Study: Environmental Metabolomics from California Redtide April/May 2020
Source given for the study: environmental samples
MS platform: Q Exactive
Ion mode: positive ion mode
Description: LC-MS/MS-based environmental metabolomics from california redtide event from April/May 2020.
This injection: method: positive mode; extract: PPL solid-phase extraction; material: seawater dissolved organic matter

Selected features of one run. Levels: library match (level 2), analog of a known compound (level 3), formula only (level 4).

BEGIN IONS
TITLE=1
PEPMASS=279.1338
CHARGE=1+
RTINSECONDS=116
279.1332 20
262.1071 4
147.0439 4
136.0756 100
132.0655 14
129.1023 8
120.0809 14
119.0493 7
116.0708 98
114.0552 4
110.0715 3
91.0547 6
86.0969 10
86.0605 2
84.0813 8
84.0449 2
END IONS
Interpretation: C14H18N2O4, seen as [M+H]+. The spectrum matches tyrosyl-proline, Oc1ccc(CC(N)C(=O)N2CCCC2C(=O)O)cc1 (MSI level 2). Compound class: Organic acids and derivatives > Carboxylic acids and derivatives.
Peak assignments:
- 84.0813 C5H10N+
- 86.0969 C5H12N+
- 91.0547 C7H7+ benzyl/tropylium
- 114.0552 C5H8NO2+ from *N1CCCC1C(=O)O
- 116.0708 C5H10NO2+ from *N1CCCC1C(=O)O
- 119.0493 C8H7O+
- 120.0809 C8H10N+ phenylalanine immonium
- 132.0655 C5H10NO3+
- 136.0756 C8H10NO+ tyrosine immonium
- 147.0439 C9H7O2+
- 262.1071 C14H16NO4+ loss of NH3
- 279.1332 C14H19N2O4+ (precursor)

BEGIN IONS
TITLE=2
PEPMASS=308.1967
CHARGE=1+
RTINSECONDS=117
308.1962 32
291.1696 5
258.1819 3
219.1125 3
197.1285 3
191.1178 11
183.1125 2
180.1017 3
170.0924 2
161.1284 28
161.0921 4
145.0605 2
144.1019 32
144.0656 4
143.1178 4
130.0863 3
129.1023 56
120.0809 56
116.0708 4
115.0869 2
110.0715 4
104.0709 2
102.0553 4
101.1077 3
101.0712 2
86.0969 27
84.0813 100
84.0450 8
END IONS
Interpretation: C16H26N3O3+; most likely C16H25N3O3 as [M+H]+. No structure assigned. Likely class: Carboxylic acids and derivatives. (p = 0.94).
Peak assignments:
- 84.0450 C4H6NO+
- 84.0813 C5H10N+
- 86.0969 C5H12N+
- 110.0715 C5H8N3+
- 116.0708 C5H10NO2+
- 120.0809 C8H10N+
- 129.1023 C6H13N2O+
- 144.0656 C6H10NO3+
- 144.1019 C7H14NO2+
- 161.1284 C7H17N2O2+
- 191.1178 C11H15N2O+
- 291.1696 C16H23N2O3+ loss of NH3
- 308.1962 C16H26N3O3+ (precursor)
Chance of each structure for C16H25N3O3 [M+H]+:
- COC(=O)C(CCCCN)NC(=O)C(N)Cc1ccccc1 (in silico), p=16%
- not listed, p=84%

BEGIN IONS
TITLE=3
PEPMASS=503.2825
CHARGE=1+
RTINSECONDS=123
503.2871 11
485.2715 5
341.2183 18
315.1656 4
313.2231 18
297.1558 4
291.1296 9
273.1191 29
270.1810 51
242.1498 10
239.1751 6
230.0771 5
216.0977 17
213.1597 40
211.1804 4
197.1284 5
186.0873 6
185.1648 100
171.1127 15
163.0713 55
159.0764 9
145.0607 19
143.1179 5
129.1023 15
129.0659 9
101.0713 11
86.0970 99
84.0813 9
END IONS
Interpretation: C21H39N6O8+; most likely C21H38N6O8 as [M+H]+. No structure assigned. Likely class: Polypeptides. (p = 0.98).
Peak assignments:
- 84.0813 C5H10N+
- 86.0970 C5H12N+
- 101.0713 C4H9N2O+
- 129.0659 C5H9N2O2+
- 129.1023 C6H13N2O+
- 143.1179 C7H15N2O+
- 145.0607 C5H9N2O3+
- 159.0764 C6H11N2O3+
- 163.0713 C5H11N2O4+
- 171.1127 C8H15N2O2+
- 185.1648 C10H21N2O+
- 186.0873 C7H12N3O3+
- 197.1284 C10H17N2O2+
- 211.1804 C12H23N2O+
- 213.1597 C11H21N2O2+
- 216.0977 C8H14N3O4+
- 230.0771 C8H12N3O5+
- 239.1751 C13H23N2O2+
- 242.1498 C11H20N3O3+
- 270.1810 C13H24N3O3+
- 273.1191 C10H17N4O5+
- 291.1296 C10H19N4O6+
- 297.1558 C13H21N4O4+
- 313.2231 C15H29N4O3+
- 485.2715 C21H37N6O7+ loss of H2O
- 503.2871 C21H39N6O8+ (precursor)

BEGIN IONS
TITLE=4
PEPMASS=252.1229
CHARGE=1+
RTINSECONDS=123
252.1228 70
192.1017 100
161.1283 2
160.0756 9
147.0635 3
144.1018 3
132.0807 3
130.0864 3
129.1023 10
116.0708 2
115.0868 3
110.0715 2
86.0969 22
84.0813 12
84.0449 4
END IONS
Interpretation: C13H18NO4+; most likely C13H17NO4 as [M+H]+. No structure assigned. (p = 0.95).
Peak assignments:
- 84.0813 C5H10N+
- 86.0969 C5H12N+
- 160.0756 C10H10NO+ loss of C3H8O3
- 192.1017 C11H14NO2+ loss of C2H4O2
- 252.1228 C13H18NO4+ (precursor)

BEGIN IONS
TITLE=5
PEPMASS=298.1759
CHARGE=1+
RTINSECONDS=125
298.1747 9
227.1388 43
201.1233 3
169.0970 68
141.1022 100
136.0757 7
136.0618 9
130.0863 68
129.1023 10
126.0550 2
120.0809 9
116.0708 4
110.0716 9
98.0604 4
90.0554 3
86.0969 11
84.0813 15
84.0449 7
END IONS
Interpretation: C14H24N3O4+; most likely C14H23N3O4 as [M+H]+. No structure assigned. (p = 0.98).
Peak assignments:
- 84.0449 C4H6NO+
- 84.0813 C5H10N+
- 86.0969 C5H12N+
- 98.0604 C5H8NO+
- 110.0716 C5H8N3+
- 116.0708 C5H10NO2+
- 120.0809 C8H10N+
- 129.1023 C6H13N2O+
- 130.0863 C6H12NO2+
- 136.0757 C8H10NO+
- 141.1022 C7H13N2O+
- 169.0970 C8H13N2O2+
- 227.1388 C11H19N2O3+ loss of C3H5NO
- 298.1747 C14H24N3O4+ (precursor)

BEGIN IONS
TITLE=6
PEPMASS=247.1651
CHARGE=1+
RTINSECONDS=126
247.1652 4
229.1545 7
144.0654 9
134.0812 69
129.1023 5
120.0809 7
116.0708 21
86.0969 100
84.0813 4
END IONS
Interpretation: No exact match. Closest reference: Leu-Glu, CC(C)CC(N)C(=O)NC(CCC(=O)O)C(=O)O ([M+H]+ 261.1445), shifted by -13.9793 (+H2 -O). (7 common, 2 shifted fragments) Formula C11H22N2O4, [M+H]+. Likely change: a carbonyl reduced to CH2. The formula is firmer than the structure.
Peak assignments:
- 84.0813 C5H10N+
- 86.0969 C5H12N+
- 116.0708 C5H10NO2+
- 129.1023 C6H13N2O+
- 134.0812 C5H12NO3+
- 229.1545 C11H21N2O3+ loss of H2O
- 247.1652 C11H23N2O4+ (precursor)

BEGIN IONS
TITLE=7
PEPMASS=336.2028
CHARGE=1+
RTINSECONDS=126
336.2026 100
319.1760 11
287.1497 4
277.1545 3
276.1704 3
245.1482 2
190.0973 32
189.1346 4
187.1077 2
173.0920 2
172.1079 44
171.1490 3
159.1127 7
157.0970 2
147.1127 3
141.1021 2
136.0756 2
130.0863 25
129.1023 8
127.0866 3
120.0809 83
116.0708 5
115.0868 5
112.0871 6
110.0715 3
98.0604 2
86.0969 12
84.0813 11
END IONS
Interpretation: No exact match. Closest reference: 2-(2-amino-3-phenylpropanamido)-5-carbamimidamidopentanoic acid, N=C(N)NCCCC(NC(=O)C(N)Cc1ccccc1)C(=O)O ([M+H]+ 322.1874), shifted by +14.0157 (+CH2). (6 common, 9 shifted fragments) That gives C16H25N5O3 ([M+H]+). The link is tentative.
Peak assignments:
- 84.0813 C5H10N+
- 86.0969 C5H12N+
- 112.0871 C5H10N3+
- 115.0868 C5H11N2O+
- 116.0708 C5H10NO2+
- 120.0809 C8H10N+
- 127.0866 C6H11N2O+
- 129.1023 C6H13N2O+
- 130.0863 C6H12NO2+
- 172.1079 C7H14N3O2+
- 189.1346 C7H17N4O2+
- 190.0973 C10H12N3O+
- 276.1704 C15H22N3O2+ loss of CH4N2O
- 277.1545 C15H21N2O3+ loss of CH5N3
- 287.1497 C15H19N4O2+ loss of CH7NO
- 319.1760 C16H23N4O3+ loss of NH3
- 336.2026 C16H26N5O3+ (precursor)

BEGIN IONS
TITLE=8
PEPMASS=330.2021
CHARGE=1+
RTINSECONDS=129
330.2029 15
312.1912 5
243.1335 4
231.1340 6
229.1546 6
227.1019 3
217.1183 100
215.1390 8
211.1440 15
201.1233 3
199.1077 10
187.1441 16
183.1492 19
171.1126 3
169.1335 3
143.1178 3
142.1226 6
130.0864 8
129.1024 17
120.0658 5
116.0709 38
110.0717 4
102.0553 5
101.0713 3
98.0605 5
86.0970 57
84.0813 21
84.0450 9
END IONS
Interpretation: C15H28N3O5+; most likely C15H27N3O5 as [M+H]+. No structure assigned. Likely class: Carboxylic acids and derivatives. (p = 0.94).
Peak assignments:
- 84.0450 C4H6NO+
- 84.0813 C5H10N+
- 86.0970 C5H12N+
- 98.0605 C5H8NO+
- 102.0553 C4H8NO2+
- 116.0709 C5H10NO2+
- 120.0658 C4H10NO3+
- 129.1024 C6H13N2O+
- 130.0864 C6H12NO2+
- 142.1226 C8H16NO+
- 183.1492 C10H19N2O+
- 187.1441 C9H19N2O2+
- 199.1077 C9H15N2O3+
- 211.1440 C11H19N2O2+
- 215.1390 C10H19N2O3+
- 217.1183 C9H17N2O4+
- 229.1546 C11H21N2O3+
- 231.1340 C10H19N2O4+ loss of C5H9NO
- 312.1912 C15H26N3O4+ loss of H2O
- 330.2029 C15H28N3O5+ (precursor)
Chance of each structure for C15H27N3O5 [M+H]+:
- Ile-Pro-Thr, CCC(C)C(N)C(=O)N1CCCC1C(=O)NC(C(=O)O)C(C)O, p=30%
- Leu-Pro-Thr, CC(C)CC(N)C(=O)N1CCCC1C(=O)NC(C(=O)O)C(C)O, p=17%
- not listed, p=53%

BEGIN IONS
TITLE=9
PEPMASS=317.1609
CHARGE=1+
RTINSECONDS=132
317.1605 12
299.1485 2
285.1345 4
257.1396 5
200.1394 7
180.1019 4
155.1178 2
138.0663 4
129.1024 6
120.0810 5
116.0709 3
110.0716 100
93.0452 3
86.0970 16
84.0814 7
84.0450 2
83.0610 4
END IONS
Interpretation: C16H21N4O3+; most likely C16H20N4O3 as [M+H]+. No structure assigned. Likely class: Carboxylic acids and derivatives. (p = 0.94).
Peak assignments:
- 83.0610 C4H7N2+
- 84.0814 C5H10N+
- 86.0970 C5H12N+
- 110.0716 C5H8N3+
- 120.0810 C8H10N+
- 129.1024 C6H13N2O+
- 180.1019 C10H14NO2+
- 257.1396 C14H17N4O+ loss of C2H4O2
- 317.1605 C16H21N4O3+ (precursor)
Chance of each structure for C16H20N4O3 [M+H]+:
- COC(=O)C(Cc1ccccc1)NC(=O)C(N)Cc1cnc[nH]1 (in silico), p=12%
- not listed, p=88%

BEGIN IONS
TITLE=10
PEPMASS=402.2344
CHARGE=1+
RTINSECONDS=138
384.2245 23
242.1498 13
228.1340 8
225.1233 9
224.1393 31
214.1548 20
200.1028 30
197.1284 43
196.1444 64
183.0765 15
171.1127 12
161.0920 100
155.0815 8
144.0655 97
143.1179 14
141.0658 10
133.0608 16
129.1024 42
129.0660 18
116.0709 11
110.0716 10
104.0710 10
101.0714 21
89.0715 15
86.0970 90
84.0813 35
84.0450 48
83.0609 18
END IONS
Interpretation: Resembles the [M+H]+ spectrum of glutaminylleucyllysine (CC(C)CC(NC(=O)C(N)CCC(N)=O)C(=O)NC(CCCCN)C(=O)O, m/z 388.2554); the precursor differs by +O -H2. 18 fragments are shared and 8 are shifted. Ion C17H32N5O6+, neutral C17H31N5O6. The link is tentative.
Peak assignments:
- 83.0609 C4H7N2+
- 84.0450 C4H6NO+
- 84.0813 C5H10N+
- 86.0970 C5H12N+
- 101.0714 C4H9N2O+
- 110.0716 C5H8N3+
- 116.0709 C5H10NO2+
- 129.0660 C5H9N2O2+
- 129.1024 C6H13N2O+
- 141.0658 C6H9N2O2+
- 144.0655 C6H10NO3+
- 161.0920 C6H13N2O3+
- 196.1444 C10H18N3O+
- 197.1284 C10H17N2O2+
- 214.1548 C10H20N3O2+
- 224.1393 C11H18N3O2+
- 225.1233 C11H17N2O3+
- 228.1340 C10H18N3O3+
- 242.1498 C11H20N3O3+
- 384.2245 C17H30N5O5+ loss of H2O

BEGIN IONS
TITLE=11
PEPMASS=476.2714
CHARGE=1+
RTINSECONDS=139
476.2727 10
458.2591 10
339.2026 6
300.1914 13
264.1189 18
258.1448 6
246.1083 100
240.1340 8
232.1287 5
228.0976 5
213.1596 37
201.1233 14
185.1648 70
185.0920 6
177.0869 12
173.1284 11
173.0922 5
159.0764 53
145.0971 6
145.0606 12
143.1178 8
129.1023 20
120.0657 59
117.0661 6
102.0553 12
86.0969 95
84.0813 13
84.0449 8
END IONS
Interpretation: C20H38N5O8+; most likely C20H37N5O8 as [M+H]+. No structure assigned. Likely class: Polypeptides. (p = 0.98).
Peak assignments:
- 84.0449 C4H6NO+
- 84.0813 C5H10N+
- 86.0969 C5H12N+
- 102.0553 C4H8NO2+
- 117.0661 C4H9N2O2+
- 120.0657 C4H10NO3+
- 129.1023 C6H13N2O+
- 143.1178 C7H15N2O+
- 145.0606 C5H9N2O3+
- 145.0971 C6H13N2O2+
- 159.0764 C6H11N2O3+
- 173.0922 C7H13N2O3+
- 173.1284 C8H17N2O2+
- 177.0869 C6H13N2O4+
- 185.0920 C8H13N2O3+
- 185.1648 C10H21N2O+
- 201.1233 C9H17N2O3+
- 213.1596 C11H21N2O2+
- 228.0976 C9H14N3O4+
- 232.1287 C9H18N3O4+
- 240.1340 C11H18N3O3+
- 246.1083 C9H16N3O5+
- 258.1448 C11H20N3O4+
- 264.1189 C9H18N3O6+
- 300.1914 C14H26N3O4+
- 476.2727 C20H38N5O8+ (precursor)

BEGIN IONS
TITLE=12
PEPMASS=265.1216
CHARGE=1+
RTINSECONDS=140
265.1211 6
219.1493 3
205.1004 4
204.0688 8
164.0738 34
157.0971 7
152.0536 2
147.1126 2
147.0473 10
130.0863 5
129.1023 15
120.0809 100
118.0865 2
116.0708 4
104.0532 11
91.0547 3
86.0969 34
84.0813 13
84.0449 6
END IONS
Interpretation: C10H21N2O4S+; most likely C10H20N2O4S as [M+H]+. No structure assigned. Likely class: Carboxylic acids and derivatives. (p = 0.96).
Peak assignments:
- 84.0449 C4H6NO+
- 84.0813 C5H10N+
- 86.0969 C5H12N+
- 104.0532 C4H10NS+
- 120.0809 C8H10N+
- 129.1023 C6H13N2O+
- 130.0863 C6H12NO2+
- 147.0473 C6H11O2S+
- 157.0971 C7H13N2O2+
- 164.0738 C6H14NO2S+
- 204.0688 C8H14NO3S+ loss of C2H7NO
- 265.1211 C10H21N2O4S+ (precursor)

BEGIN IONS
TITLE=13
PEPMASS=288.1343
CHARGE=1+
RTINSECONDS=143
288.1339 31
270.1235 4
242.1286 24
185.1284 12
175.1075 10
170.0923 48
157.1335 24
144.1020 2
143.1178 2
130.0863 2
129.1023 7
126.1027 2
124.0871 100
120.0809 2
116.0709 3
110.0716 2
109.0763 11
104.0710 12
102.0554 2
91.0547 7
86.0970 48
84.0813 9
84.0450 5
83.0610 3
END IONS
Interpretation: The ion is C15H18N3O3+. Likely class: Carboxylic acids and derivatives. (p = 0.99).
Peak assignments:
- 84.0450 C4H6NO+
- 84.0813 C5H10N+
- 86.0970 C5H12N+
- 91.0547 C7H7+
- 104.0710 C4H10NO2+
- 109.0763 C6H9N2+
- 124.0871 C6H10N3+
- 129.1023 C6H13N2O+
- 170.0923 C7H12N3O2+
- 242.1286 C14H16N3O+ loss of CH2O2
- 270.1235 C15H16N3O2+ loss of H2O
- 288.1339 C15H18N3O3+ (precursor)

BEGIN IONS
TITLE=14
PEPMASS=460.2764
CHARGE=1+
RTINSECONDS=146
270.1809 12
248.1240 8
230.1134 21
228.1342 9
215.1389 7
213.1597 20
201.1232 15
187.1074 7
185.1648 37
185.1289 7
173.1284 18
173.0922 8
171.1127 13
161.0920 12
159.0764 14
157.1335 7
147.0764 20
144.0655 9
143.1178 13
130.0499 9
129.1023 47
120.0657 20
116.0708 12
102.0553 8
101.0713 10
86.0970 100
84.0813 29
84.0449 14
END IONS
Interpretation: C20H38N5O7+; most likely C20H37N5O7 as [M+H]+. No structure assigned. (p = 0.97).
Peak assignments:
- 84.0449 C4H6NO+
- 84.0813 C5H10N+
- 86.0970 C5H12N+
- 101.0713 C4H9N2O+
- 102.0553 C4H8NO2+
- 116.0708 C5H10NO2+
- 120.0657 C4H10NO3+
- 129.1023 C6H13N2O+
- 130.0499 C5H8NO3+
- 143.1178 C7H15N2O+
- 144.0655 C6H10NO3+
- 147.0764 C5H11N2O3+
- 157.1335 C8H17N2O+
- 159.0764 C6H11N2O3+
- 161.0920 C6H13N2O3+
- 171.1127 C8H15N2O2+
- 173.0922 C7H13N2O3+
- 173.1284 C8H17N2O2+
- 185.1289 C9H17N2O2+
- 185.1648 C10H21N2O+
- 187.1074 C8H15N2O3+
- 201.1232 C9H17N2O3+
- 213.1597 C11H21N2O2+
- 215.1389 C10H19N2O3+
- 228.1342 C10H18N3O3+
- 230.1134 C9H16N3O4+
- 248.1240 C9H18N3O5+
- 270.1809 C13H24N3O3+

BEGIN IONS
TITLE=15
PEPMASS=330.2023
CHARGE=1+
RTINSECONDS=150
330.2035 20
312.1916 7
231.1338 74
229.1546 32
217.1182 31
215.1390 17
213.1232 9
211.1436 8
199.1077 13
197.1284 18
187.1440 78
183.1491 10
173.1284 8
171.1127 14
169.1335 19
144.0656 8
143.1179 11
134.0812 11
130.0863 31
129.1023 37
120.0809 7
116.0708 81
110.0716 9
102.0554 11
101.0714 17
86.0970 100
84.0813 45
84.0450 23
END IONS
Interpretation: C15H28N3O5+; most likely C15H27N3O5 as [M+H]+. No structure assigned. (p = 0.99).
Peak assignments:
- 84.0450 C4H6NO+
- 84.0813 C5H10N+
- 86.0970 C5H12N+
- 101.0714 C4H9N2O+
- 102.0554 C4H8NO2+
- 110.0716 C5H8N3+
- 116.0708 C5H10NO2+
- 120.0809 C8H10N+
- 129.1023 C6H13N2O+
- 130.0863 C6H12NO2+
- 134.0812 C5H12NO3+
- 143.1179 C7H15N2O+
- 144.0656 C6H10NO3+
- 169.1335 C9H17N2O+
- 171.1127 C8H15N2O2+
- 173.1284 C8H17N2O2+
- 183.1491 C10H19N2O+
- 187.1440 C9H19N2O2+
- 197.1284 C10H17N2O2+
- 199.1077 C9H15N2O3+
- 211.1436 C11H19N2O2+
- 213.1232 C10H17N2O3+
- 215.1390 C10H19N2O3+
- 217.1182 C9H17N2O4+
- 229.1546 C11H21N2O3+
- 231.1338 C10H19N2O4+ loss of C5H9NO
- 312.1916 C15H26N3O4+ loss of H2O
- 330.2035 C15H28N3O5+ (precursor)

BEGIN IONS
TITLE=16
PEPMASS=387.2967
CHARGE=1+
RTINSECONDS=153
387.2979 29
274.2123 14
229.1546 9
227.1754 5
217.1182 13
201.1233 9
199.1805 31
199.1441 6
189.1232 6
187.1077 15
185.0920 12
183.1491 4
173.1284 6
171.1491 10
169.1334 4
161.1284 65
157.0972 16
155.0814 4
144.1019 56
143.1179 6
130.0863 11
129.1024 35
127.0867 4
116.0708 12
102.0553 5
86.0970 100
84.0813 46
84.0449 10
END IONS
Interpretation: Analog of isoleucylisoleucyllysine (CCC(C)C(N)C(=O)NC(C(=O)NC(CCCCN)C(=O)O)C(C)CC); mass difference +14.0157, +CH2. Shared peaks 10, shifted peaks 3. Formula C19H38N4O4, [M+H]+. The scaffold is a hypothesis.
Peak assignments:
- 84.0449 C4H6NO+
- 84.0813 C5H10N+
- 86.0970 C5H12N+
- 102.0553 C4H8NO2+
- 116.0708 C5H10NO2+
- 129.1024 C6H13N2O+
- 130.0863 C6H12NO2+
- 143.1179 C7H15N2O+
- 144.1019 C7H14NO2+
- 161.1284 C7H17N2O2+
- 199.1805 C11H23N2O+
- 227.1754 C12H23N2O2+
- 274.2123 C13H28N3O3+
- 387.2979 C19H39N4O4+ (precursor)

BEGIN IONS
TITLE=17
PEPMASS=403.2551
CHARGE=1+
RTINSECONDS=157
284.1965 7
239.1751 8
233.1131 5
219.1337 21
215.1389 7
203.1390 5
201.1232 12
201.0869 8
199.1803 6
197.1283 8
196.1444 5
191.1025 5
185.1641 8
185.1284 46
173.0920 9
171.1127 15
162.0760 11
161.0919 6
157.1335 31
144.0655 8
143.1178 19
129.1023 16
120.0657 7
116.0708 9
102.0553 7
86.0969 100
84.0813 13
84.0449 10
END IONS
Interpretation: C18H35N4O6+; most likely C18H34N4O6 as [M+H]+. No structure assigned. Likely class: Polypeptides. (p = 0.93).
Peak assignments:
- 84.0449 C4H6NO+
- 84.0813 C5H10N+
- 86.0969 C5H12N+
- 102.0553 C4H8NO2+
- 116.0708 C5H10NO2+
- 120.0657 C4H10NO3+
- 129.1023 C6H13N2O+
- 143.1178 C7H15N2O+
- 144.0655 C6H10NO3+
- 157.1335 C8H17N2O+
- 161.0919 C6H13N2O3+
- 162.0760 C6H12NO4+
- 171.1127 C8H15N2O2+
- 173.0920 C7H13N2O3+
- 185.1284 C9H17N2O2+
- 185.1641 C10H21N2O+
- 191.1025 C7H15N2O4+
- 196.1444 C10H18N3O+
- 197.1283 C10H17N2O2+
- 199.1803 C11H23N2O+
- 201.0869 C8H13N2O4+
- 201.1232 C9H17N2O3+
- 203.1390 C9H19N2O3+
- 215.1389 C10H19N2O3+
- 219.1337 C9H19N2O4+
- 233.1131 C9H17N2O5+
- 239.1751 C13H23N2O2+
- 284.1965 C14H26N3O3+

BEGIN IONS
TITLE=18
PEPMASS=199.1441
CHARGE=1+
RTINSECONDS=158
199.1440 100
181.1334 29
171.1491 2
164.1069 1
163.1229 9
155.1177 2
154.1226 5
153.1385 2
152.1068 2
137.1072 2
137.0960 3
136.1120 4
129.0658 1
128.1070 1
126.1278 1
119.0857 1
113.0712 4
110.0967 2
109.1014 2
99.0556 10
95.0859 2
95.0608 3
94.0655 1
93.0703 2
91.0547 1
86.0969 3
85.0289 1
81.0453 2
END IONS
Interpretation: The ion is C10H19N2O2+. (p = 0.99).
Peak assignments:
- 81.0453 C4H5N2+
- 85.0289 C4H5O2+
- 86.0969 C5H12N+
- 91.0547 C7H7+
- 93.0703 C7H9+
- 94.0655 C6H8N+
- 95.0608 C5H7N2+
- 95.0859 C7H11+
- 99.0556 C4H7N2O+
- 109.1014 C8H13+ loss of C2H6N2O2
- 110.0967 C7H12N+ loss of C3H7NO2
- 113.0712 C5H9N2O+ loss of C5H10O
- 119.0857 C9H11+ loss of CH8N2O2
- 126.1278 C8H16N+ loss of C2H3NO2
- 128.1070 C7H14NO+ loss of C3H5NO
- 129.0658 C5H9N2O2+ loss of C5H10
- 136.1120 C9H14N+ loss of CH5NO2
- 137.0960 C9H13O+ loss of CH6N2O
- 137.1072 C8H13N2+ loss of C2H6O2
- 152.1068 C9H14NO+ loss of CH5NO
- 153.1385 C9H17N2+ loss of CH2O2
- 154.1226 C9H16NO+ loss of CH3NO
- 155.1177 C8H15N2O+ loss of C2H4O
- 163.1229 C10H15N2+ loss of 2 H2O
- 171.1491 C9H19N2O+ loss of CO
- 181.1334 C10H17N2O+ loss of H2O
- 199.1440 C10H19N2O2+ (precursor)

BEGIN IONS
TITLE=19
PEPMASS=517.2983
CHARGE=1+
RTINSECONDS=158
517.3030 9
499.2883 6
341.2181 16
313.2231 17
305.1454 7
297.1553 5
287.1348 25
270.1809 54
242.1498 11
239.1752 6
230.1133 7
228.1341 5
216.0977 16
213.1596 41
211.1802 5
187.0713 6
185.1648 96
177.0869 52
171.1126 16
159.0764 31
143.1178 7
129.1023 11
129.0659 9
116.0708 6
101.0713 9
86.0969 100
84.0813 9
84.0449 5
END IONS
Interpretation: C22H41N6O8+; most likely C22H40N6O8 as [M+H]+. No structure assigned. Likely class: Carboxylic acids and derivatives. (p = 0.99).
Peak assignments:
- 84.0449 C4H6NO+
- 84.0813 C5H10N+
- 86.0969 C5H12N+
- 101.0713 C4H9N2O+
- 116.0708 C5H10NO2+
- 129.0659 C5H9N2O2+
- 129.1023 C6H13N2O+
- 143.1178 C7H15N2O+
- 159.0764 C6H11N2O3+
- 171.1126 C8H15N2O2+
- 177.0869 C6H13N2O4+
- 185.1648 C10H21N2O+
- 187.0713 C7H11N2O4+
- 211.1802 C12H23N2O+
- 213.1596 C11H21N2O2+
- 216.0977 C8H14N3O4+
- 228.1341 C10H18N3O3+
- 230.1133 C9H16N3O4+
- 239.1752 C13H23N2O2+
- 242.1498 C11H20N3O3+
- 270.1809 C13H24N3O3+
- 287.1348 C11H19N4O5+
- 305.1454 C11H21N4O6+
- 313.2231 C15H29N4O3+
- 499.2883 C22H39N6O7+ loss of H2O
- 517.3030 C22H41N6O8+ (precursor)

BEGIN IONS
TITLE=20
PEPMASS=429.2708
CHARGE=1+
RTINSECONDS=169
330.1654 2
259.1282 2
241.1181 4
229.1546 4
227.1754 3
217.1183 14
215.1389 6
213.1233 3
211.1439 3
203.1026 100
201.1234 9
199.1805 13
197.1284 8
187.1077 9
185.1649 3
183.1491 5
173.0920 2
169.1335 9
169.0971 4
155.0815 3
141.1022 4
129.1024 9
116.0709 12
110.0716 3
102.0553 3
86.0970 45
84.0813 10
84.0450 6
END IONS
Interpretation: C20H37N4O6+; most likely C20H36N4O6 as [M+H]+. No structure assigned. Likely class: Polypeptides. (p = 0.94).
Peak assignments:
- 84.0450 C4H6NO+
- 84.0813 C5H10N+
- 86.0970 C5H12N+
- 116.0709 C5H10NO2+
- 129.1024 C6H13N2O+
- 141.1022 C7H13N2O+
- 169.0971 C8H13N2O2+
- 169.1335 C9H17N2O+
- 183.1491 C10H19N2O+
- 187.1077 C8H15N2O3+
- 197.1284 C10H17N2O2+
- 199.1805 C11H23N2O+
- 201.1234 C9H17N2O3+
- 203.1026 C8H15N2O4+
- 215.1389 C10H19N2O3+
- 217.1183 C9H17N2O4+
- 229.1546 C11H21N2O3+
- 241.1181 C11H17N2O4+

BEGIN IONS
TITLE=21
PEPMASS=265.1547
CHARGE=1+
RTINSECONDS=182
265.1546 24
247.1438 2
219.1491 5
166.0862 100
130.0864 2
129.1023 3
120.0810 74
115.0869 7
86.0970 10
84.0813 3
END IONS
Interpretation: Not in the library, but it fragments like Glycyl-L-phenylalanine (NCC(=O)NC(Cc1ccccc1)C(=O)O) offset by +42.0470 = +C3H6. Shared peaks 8, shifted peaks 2. Ion C14H21N2O3+, neutral C14H20N2O3. Treat the relationship as a lead only.
Peak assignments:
- 84.0813 C5H10N+
- 86.0970 C5H12N+
- 120.0810 C8H10N+
- 129.1023 C6H13N2O+
- 166.0862 C9H12NO2+ loss of C5H9NO
- 219.1491 C13H19N2O+ loss of CH2O2
- 247.1438 C14H19N2O2+ loss of H2O
- 265.1546 C14H21N2O3+ (precursor)

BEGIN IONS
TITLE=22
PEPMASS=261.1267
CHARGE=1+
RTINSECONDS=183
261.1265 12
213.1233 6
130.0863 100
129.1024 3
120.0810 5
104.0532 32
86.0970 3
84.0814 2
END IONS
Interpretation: C11H21N2O3S+; most likely C11H20N2O3S as [M+H]+. No structure assigned. Likely class: Carboxylic acids and derivatives. (p = 0.90).
Peak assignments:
- 104.0532 C4H10NS+
- 120.0810 C8H10N+
- 130.0863 C6H12NO2+
- 213.1233 C10H17N2O3+ loss of CH4S
- 261.1265 C11H21N2O3S+ (precursor)
